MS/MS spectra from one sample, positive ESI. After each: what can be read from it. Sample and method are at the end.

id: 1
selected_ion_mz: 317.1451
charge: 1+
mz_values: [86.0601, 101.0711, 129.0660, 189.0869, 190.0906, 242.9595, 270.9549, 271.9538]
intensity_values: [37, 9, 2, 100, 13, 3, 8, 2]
ion: ["C4H8NO+", "C4H9N2O+", null, "C7H13N2O4+", null, null, null, null]
Likely formula C12H20N4O6 ([M+H]+, ion C12H21N4O6+). Likely class: Carboxylic acids and derivatives. Retention time: 6.0 min.
Structure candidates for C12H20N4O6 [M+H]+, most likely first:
- CC(NC(=O)CN)C(=O)N1CC(O)CC1C(=O)NCC(=O)O (in silico): 16%
- other: 84%

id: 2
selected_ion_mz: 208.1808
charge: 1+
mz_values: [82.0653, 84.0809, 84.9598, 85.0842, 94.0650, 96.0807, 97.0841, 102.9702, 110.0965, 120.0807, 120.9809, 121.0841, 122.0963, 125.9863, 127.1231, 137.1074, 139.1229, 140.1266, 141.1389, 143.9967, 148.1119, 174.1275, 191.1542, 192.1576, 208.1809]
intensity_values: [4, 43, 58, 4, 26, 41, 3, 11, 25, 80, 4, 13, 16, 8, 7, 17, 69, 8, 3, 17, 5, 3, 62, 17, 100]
ion: ["C5H8N+", "C5H10N+", null, null, "C6H8N+", "C6H10N+", null, null, "C7H12N+ (loss of C5H10N2)", "C8H10N+ (loss of C4H12N2)", null, null, "C8H12N+ (loss of C4H10N2)", null, "C7H15N2+ (loss of C5H7N)", "C8H13N2+ (loss of C4H9N)", "C8H15N2+ (loss of C4H7N)", null, null, null, "C10H14N+ (loss of C2H8N2)", null, "C12H19N2+ (loss of NH3)", null, "precursor"]
Ion formula probably C12H22N3+. Another ion of the same compound would help confirm this. Retention time: 6.2 min.

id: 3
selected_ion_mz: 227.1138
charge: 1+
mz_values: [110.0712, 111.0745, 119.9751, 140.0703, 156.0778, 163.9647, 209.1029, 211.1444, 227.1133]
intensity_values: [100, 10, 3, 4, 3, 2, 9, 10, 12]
ion: ["C5H8N3+", null, null, "C7H10NO2+ (loss of C2H5N3O)", null, null, "C9H13N4O2+ (loss of H2O)", null, "precursor"]
Likely formula C9H14N4O3 ([M+H]+, ion C9H15N4O3+). Retention time: 6.3 min.

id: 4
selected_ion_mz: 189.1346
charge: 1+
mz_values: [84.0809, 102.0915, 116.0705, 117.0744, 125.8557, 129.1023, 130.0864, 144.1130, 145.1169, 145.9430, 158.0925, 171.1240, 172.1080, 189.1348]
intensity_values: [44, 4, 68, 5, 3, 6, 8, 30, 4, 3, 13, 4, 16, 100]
ion: ["C5H10N+", "C5H12NO+ (loss of C2H5N3O)", "C5H10NO2+ (loss of C2H7N3)", null, null, "C6H13N2O+ (loss of CH4N2O)", "C6H12NO2+ (loss of CH5N3)", "C6H14N3O+ (loss of CH3NO)", null, null, "C6H12N3O2+ (loss of CH5N)", "C7H15N4O+ (loss of H2O)", "C7H14N3O2+ (loss of NH3)", "precursor"]
Ion formula C7H17N4O2+; adduct and structure open. Likely class: Carboxylic acids and derivatives. Retention time: 6.3 min.

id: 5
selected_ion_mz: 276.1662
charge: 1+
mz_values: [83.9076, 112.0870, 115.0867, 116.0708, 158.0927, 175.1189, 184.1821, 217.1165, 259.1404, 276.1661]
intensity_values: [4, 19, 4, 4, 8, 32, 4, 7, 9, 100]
ion: [null, "C5H10N3+", "C5H11N2O+", "C5H10NO2+", "C6H12N3O2+", "C6H15N4O2+", null, null, "C10H19N4O4+ (loss of NH3)", "precursor"]
Likely formula C10H21N5O4 ([M+H]+, ion C10H22N5O4+). Likely class: Carboxylic acids and derivatives. Retention time: 6.4 min.
Structure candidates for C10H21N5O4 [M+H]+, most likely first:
- CC(O)C(N)C(=O)NC(CCCN=C(N)N)C(=O)O: 27%
- Arginylthreonine, CC(O)C(NC(=O)C(N)CCCNC(=N)N)C(=O)O: 7%
- other: 66%

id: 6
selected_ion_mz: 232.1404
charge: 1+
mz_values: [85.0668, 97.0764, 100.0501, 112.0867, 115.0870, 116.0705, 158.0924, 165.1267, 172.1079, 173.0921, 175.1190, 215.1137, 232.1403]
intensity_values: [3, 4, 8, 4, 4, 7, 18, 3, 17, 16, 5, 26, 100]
ion: [null, "C5H9N2+", null, "C5H10N3+", "C5H11N2O+", "C5H10NO2+", "C6H12N3O2+ (loss of C2H6N2O)", null, "C7H14N3O2+ (loss of CH4N2O)", "C7H13N2O3+ (loss of CH5N3)", "C6H15N4O2+ (loss of C2H3NO)", "C8H15N4O3+ (loss of NH3)", "precursor"]
Level 3: related to the [M+H]+ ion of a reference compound, CCC(=O)NC(CCCN=C(N)N)C(=O)O, with +N -CH (+0.9952 Da). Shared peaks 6, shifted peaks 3. Formula C8H17N5O3, [M+H]+. The link is tentative. Retention time: 6.5 min.

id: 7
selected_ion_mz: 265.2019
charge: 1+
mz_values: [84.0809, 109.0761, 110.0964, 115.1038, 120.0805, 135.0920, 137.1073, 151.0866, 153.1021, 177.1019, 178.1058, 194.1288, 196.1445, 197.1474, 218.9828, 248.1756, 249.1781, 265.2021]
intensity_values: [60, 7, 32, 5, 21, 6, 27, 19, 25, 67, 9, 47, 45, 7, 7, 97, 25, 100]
ion: ["C5H10N+", "C6H9N2+", "C7H12N+", null, "C8H10N+", "C8H11N2+", "C8H13N2+", "C8H11N2O+", "C8H13N2O+", "C10H13N2O+ (loss of C4H12N2)", null, "C10H16N3O+ (loss of C4H9N)", "C10H18N3O+ (loss of C4H7N)", null, null, "C14H22N3O+ (loss of NH3)", null, "precursor"]
Ion formula probably C14H25N4O+. Retention time: 6.6 min.

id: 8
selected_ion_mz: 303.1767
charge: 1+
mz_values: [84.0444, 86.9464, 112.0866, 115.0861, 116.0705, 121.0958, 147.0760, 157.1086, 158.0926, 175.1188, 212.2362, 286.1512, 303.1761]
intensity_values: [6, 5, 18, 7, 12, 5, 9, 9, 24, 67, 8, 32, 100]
ion: ["C4H6NO+", null, "C5H10N3+", "C5H11N2O+", "C5H10NO2+", null, "C5H11N2O3+", "C6H13N4O+", "C6H12N3O2+", "C6H15N4O2+", null, "C11H20N5O4+ (loss of NH3)", "precursor"]
The ion is best explained as C11H23N6O4+. Retention time: 6.6 min.

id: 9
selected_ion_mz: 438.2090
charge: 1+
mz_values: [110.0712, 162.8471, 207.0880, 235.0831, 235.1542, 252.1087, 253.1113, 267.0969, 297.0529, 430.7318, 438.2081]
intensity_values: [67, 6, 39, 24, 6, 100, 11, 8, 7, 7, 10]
ion: ["C5H8N3+", null, "C9H11N4O2+", "C10H11N4O3+", "C11H23O5+", "C10H14N5O3+", null, "C12H15N2O5+", null, null, "precursor"]
Likely formula C18H27N7O6 ([M+H]+, ion C18H28N7O6+). Retention time: 6.7 min.
Structure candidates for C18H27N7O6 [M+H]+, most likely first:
- CC(NC(=O)C1CCCN1C(=O)C(CC(N)=O)NC(=O)C(N)Cc1cnc[nH]1)C(=O)O (in silico): 22%
- other: 78%

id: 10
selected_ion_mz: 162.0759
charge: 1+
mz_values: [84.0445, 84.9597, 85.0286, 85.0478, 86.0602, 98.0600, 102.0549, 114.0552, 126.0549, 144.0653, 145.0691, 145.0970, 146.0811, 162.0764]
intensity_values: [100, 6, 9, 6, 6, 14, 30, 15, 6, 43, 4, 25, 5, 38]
ion: ["C4H6NO+ (loss of C2H6O3)", null, "C4H5O2+ (loss of C2H7NO2)", null, "C4H8NO+ (loss of C2H4O3)", "C5H8NO+ (loss of CH2O2 + H2O)", "C4H8NO2+ (loss of C2H4O2)", null, "C6H8NO2+ (loss of 2 H2O)", "C6H10NO3+ (loss of H2O)", null, null, null, "precursor"]
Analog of .gamma.-Amino-.beta.-hydroxybutyric acid (NCC(O)CC(=O)O); mass difference +42.0106, +C2H2O. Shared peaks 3, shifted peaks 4. That gives C6H11NO4 ([M+H]+). Treat the relationship as a lead only. Retention time: 9.5 min.

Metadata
Species: Homo sapiens
Mass spectrometer: Q Exactive
Study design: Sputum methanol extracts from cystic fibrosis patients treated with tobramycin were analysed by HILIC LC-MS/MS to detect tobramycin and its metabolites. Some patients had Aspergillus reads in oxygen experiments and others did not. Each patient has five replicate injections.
This injection: extract: methanol, then water/methanol 4:1; treatment: tobramycin; clinical group: cystic fibrosis; material: sputum; method: HILIC positive DDA Q Exactive
Title: HILIC LC-MS/MS of sputum from CF patients treated with tobramycin
Keywords: Cystic fibrosis, HILIC, Sputum
Accession: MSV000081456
